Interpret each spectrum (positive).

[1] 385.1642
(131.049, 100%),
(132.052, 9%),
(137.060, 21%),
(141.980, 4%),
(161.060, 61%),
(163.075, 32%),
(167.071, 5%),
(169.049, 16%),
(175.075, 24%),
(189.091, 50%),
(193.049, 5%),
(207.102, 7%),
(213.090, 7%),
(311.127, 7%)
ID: Precursor ion composition C22H25O6+; no structure assigned. Retention 9.0 min.
Annotated peaks: m/z 131.049 C9H7O+; m/z 137.060 C8H9O2+; m/z 161.060 C10H9O2+; m/z 163.075 C10H11O2+; m/z 169.049 C8H9O4+; m/z 175.075 C11H11O2+; m/z 189.091 C12H13O2+; m/z 193.049 C10H9O4+; m/z 207.102 C12H15O3+; m/z 213.090 C14H13O2+; m/z 311.127 C19H19O4+ (C3H6O2 lost)

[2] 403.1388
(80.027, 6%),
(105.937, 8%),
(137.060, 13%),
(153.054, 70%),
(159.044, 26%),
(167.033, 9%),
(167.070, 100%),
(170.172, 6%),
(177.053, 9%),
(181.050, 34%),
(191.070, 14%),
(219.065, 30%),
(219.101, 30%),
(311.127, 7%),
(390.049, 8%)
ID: The ion is C21H23O8+. (p = 0.98). Retention 9.0 min.
Annotated peaks: m/z 137.060 C8H9O2+; m/z 153.054 C8H9O3+; m/z 159.044 C10H7O2+; m/z 167.033 C8H7O4+; m/z 167.070 C9H11O3+; m/z 181.050 C9H9O4+; m/z 191.070 C11H11O3+; m/z 219.065 C12H11O4+; m/z 219.101 C13H15O3+; m/z 311.127 C19H19O4+ (C2H4O4 lost)

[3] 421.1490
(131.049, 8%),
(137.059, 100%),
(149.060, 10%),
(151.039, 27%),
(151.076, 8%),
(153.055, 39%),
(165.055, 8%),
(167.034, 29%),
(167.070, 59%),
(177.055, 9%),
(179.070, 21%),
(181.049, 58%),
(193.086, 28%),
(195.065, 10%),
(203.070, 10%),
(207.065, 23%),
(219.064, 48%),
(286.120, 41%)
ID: Likely formula C21H24O9 ([M+H]+, ion C21H25O9+). Likely class: Furanoid lignans. (p = 0.94). Retention 9.0 min.
Annotated peaks: m/z 131.049 C9H7O+; m/z 137.059 C8H9O2+; m/z 149.060 C9H9O2+; m/z 151.039 C8H7O3+; m/z 151.076 C9H11O2+; m/z 153.055 C8H9O3+; m/z 165.055 C9H9O3+; m/z 167.034 C8H7O4+; m/z 167.070 C9H11O3+; m/z 177.055 C10H9O3+; m/z 179.070 C10H11O3+; m/z 181.049 C9H9O4+; m/z 193.086 C11H13O3+; m/z 195.065 C10H11O4+; m/z 203.070 C12H11O3+; m/z 207.065 C11H11O4+; m/z 219.064 C12H11O4+; m/z 286.120 C17H18O4+•

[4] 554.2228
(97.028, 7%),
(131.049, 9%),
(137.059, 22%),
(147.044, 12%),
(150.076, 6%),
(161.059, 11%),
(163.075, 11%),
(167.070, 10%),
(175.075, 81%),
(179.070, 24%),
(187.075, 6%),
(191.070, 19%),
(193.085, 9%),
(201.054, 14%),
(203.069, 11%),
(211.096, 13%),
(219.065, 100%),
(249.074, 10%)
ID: Likely formula C26H32O12 ([M+NH4]+, ion C26H36NO12+). (p = 0.96). Retention 9.1 min.
Annotated peaks: m/z 97.028 C5H5O2+; m/z 131.049 C9H7O+; m/z 137.059 C8H9O2+; m/z 147.044 C9H7O2+; m/z 150.076 C5H12NO4+; m/z 161.059 C10H9O2+; m/z 163.075 C10H11O2+; m/z 167.070 C9H11O3+; m/z 175.075 C11H11O2+; m/z 179.070 C10H11O3+; m/z 187.075 C12H11O2+; m/z 191.070 C11H11O3+; m/z 193.085 C11H13O3+; m/z 201.054 C12H9O3+; m/z 203.069 C12H11O3+; m/z 211.096 C11H15O4+; m/z 219.065 C12H11O4+; m/z 249.074 C13H13O5+

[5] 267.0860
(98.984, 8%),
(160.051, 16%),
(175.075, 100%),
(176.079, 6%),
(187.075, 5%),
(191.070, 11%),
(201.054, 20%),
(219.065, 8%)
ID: Likely formula C13H14O6 ([M+H]+, ion C13H15O6+). (p = 0.87). Retention 9.1 min.
Annotated peaks: m/z 160.051 C10H8O2+•; m/z 175.075 C11H11O2+ (C2H4O4 lost); m/z 187.075 C12H11O2+ (CH4O4 lost); m/z 191.070 C11H11O3+ (C2H4O3 lost); m/z 201.054 C12H9O3+ (CH6O3 lost); m/z 219.065 C12H11O4+ (CH4O2 lost)

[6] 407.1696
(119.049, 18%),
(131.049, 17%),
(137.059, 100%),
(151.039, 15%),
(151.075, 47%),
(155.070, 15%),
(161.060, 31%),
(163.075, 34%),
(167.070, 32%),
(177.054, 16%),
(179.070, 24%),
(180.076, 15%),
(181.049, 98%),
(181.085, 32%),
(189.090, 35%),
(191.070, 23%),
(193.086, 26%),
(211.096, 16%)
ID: Likely formula C21H26O8 ([M+H]+, ion C21H27O8+). (p = 0.97). Retention 9.1 min.
Annotated peaks: m/z 119.049 C8H7O+; m/z 131.049 C9H7O+; m/z 137.059 C8H9O2+; m/z 151.039 C8H7O3+; m/z 151.075 C9H11O2+; m/z 155.070 C8H11O3+; m/z 161.060 C10H9O2+; m/z 163.075 C10H11O2+; m/z 167.070 C9H11O3+; m/z 177.054 C10H9O3+; m/z 179.070 C10H11O3+; m/z 181.049 C9H9O4+; m/z 181.085 C10H13O3+; m/z 189.090 C12H13O2+; m/z 191.070 C11H11O3+; m/z 193.086 C11H13O3+; m/z 211.096 C11H15O4+

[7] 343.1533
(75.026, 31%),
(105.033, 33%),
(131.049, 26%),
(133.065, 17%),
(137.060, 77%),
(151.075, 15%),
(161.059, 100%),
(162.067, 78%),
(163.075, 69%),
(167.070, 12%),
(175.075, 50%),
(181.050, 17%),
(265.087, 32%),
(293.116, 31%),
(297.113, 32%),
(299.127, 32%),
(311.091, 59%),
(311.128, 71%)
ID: The ion is C20H23O5+. (p = 1.00). Retention 9.1 min.
Annotated peaks: m/z 105.033 C7H5O+; m/z 131.049 C9H7O+; m/z 133.065 C9H9O+; m/z 137.060 C8H9O2+; m/z 151.075 C9H11O2+; m/z 161.059 C10H9O2+; m/z 162.067 C10H10O2+•; m/z 163.075 C10H11O2+; m/z 167.070 C9H11O3+; m/z 175.075 C11H11O2+; m/z 181.050 C9H9O4+; m/z 265.087 C17H13O3+ (C3H10O2 lost); m/z 293.116 C19H17O3+ (CH6O2 lost); m/z 297.113 C18H17O4+ (C2H6O lost); m/z 299.127 C18H19O4+ (C2H4O lost); m/z 311.128 C19H19O4+ (CH4O lost)

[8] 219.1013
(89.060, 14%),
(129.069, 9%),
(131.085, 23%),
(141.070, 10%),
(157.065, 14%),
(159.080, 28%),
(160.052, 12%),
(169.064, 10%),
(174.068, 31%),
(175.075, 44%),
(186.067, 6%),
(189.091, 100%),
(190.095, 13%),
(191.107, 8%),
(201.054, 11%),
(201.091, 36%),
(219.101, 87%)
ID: The ion is C13H15O3+. (p = 1.00). Retention 9.1 min.
Annotated peaks: m/z 129.069 C10H9+ (C3H6O3 lost); m/z 131.085 C10H11+ (C3H4O3 lost); m/z 141.070 C11H9+ (C2H6O3 lost); m/z 157.065 C11H9O+ (C2H6O2 lost); m/z 159.080 C11H11O+ (C2H4O2 lost); m/z 160.052 C10H8O2+•; m/z 169.064 C12H9O+ (CH6O2 lost); m/z 174.068 C11H10O2+•; m/z 175.075 C11H11O2+ (C2H4O lost); m/z 189.091 C12H13O2+ (CH2O lost); m/z 191.107 C12H15O2+ (CO lost); m/z 201.091 C13H13O2+ (H2O lost); m/z 219.101 C13H15O3+ (precursor)

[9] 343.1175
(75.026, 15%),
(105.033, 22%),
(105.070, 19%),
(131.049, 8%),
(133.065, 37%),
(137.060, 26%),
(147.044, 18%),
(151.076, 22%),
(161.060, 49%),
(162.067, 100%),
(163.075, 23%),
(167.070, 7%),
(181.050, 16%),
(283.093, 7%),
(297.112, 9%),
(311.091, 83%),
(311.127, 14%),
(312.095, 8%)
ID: The ion is C19H19O6+. (p = 1.00). Retention 9.2 min.
Annotated peaks: m/z 105.033 C7H5O+; m/z 105.070 C8H9+; m/z 131.049 C9H7O+; m/z 133.065 C9H9O+; m/z 137.060 C8H9O2+; m/z 147.044 C9H7O2+; m/z 151.076 C9H11O2+; m/z 161.060 C10H9O2+; m/z 162.067 C10H10O2+•; m/z 163.075 C10H11O2+; m/z 167.070 C9H11O3+; m/z 181.050 C9H9O4+; m/z 297.112 C18H17O4+ (CH2O2 lost); m/z 311.091 C18H15O5+ (CH4O lost)

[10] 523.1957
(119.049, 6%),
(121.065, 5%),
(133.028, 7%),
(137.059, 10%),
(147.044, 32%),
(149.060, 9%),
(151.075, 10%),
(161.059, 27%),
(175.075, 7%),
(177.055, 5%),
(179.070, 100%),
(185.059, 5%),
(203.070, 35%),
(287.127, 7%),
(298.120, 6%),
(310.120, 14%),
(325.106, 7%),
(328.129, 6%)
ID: The ion is C29H31O9+. (p = 0.95). Retention 9.2 min.
Annotated peaks: m/z 119.049 C8H7O+; m/z 121.065 C8H9O+; m/z 133.028 C8H5O2+; m/z 137.059 C8H9O2+; m/z 147.044 C9H7O2+; m/z 149.060 C9H9O2+; m/z 151.075 C9H11O2+; m/z 161.059 C10H9O2+; m/z 175.075 C11H11O2+; m/z 177.055 C10H9O3+; m/z 179.070 C10H11O3+; m/z 185.059 C12H9O2+; m/z 203.070 C12H11O3+; m/z 287.127 C17H19O4+; m/z 310.120 C19H18O4+•; m/z 325.106 C19H17O5+

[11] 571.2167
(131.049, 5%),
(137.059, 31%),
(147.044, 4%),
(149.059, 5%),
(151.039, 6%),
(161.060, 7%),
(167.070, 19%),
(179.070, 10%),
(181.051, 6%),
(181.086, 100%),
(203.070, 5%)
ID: The ion is C30H35O11+. (p = 0.99). Retention 9.2 min.
Annotated peaks: m/z 131.049 C9H7O+; m/z 137.059 C8H9O2+; m/z 147.044 C9H7O2+; m/z 149.059 C9H9O2+; m/z 151.039 C8H7O3+; m/z 161.060 C10H9O2+; m/z 167.070 C9H11O3+; m/z 179.070 C10H11O3+; m/z 181.086 C10H13O3+; m/z 203.070 C12H11O3+

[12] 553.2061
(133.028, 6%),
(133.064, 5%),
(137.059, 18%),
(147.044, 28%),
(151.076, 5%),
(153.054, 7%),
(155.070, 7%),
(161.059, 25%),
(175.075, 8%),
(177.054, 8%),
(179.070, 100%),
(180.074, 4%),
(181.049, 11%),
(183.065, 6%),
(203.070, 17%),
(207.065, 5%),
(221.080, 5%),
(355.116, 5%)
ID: The ion is C30H33O10+. (p = 0.98). Retention 9.2 min.
Annotated peaks: m/z 133.028 C8H5O2+; m/z 133.064 C9H9O+; m/z 137.059 C8H9O2+; m/z 147.044 C9H7O2+; m/z 151.076 C9H11O2+; m/z 153.054 C8H9O3+; m/z 155.070 C8H11O3+; m/z 161.059 C10H9O2+; m/z 175.075 C11H11O2+; m/z 177.054 C10H9O3+; m/z 179.070 C10H11O3+; m/z 181.049 C9H9O4+; m/z 183.065 C9H11O4+; m/z 203.070 C12H11O3+; m/z 207.065 C11H11O4+; m/z 221.080 C12H13O4+; m/z 355.116 C20H19O6+

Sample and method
Organisms in the study include: Bacteria, Fungi
Instrument: Q Exactive Plus
Study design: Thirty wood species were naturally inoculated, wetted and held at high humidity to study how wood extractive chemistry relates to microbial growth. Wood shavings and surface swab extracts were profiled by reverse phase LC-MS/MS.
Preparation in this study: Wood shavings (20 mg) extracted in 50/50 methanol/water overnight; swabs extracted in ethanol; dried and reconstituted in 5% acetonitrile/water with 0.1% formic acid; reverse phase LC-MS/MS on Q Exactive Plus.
Material: wood shavings extract
Method: reverse phase LC-MS/MS, Q Exactive Plus
Extract: 50% methanol soak
Project: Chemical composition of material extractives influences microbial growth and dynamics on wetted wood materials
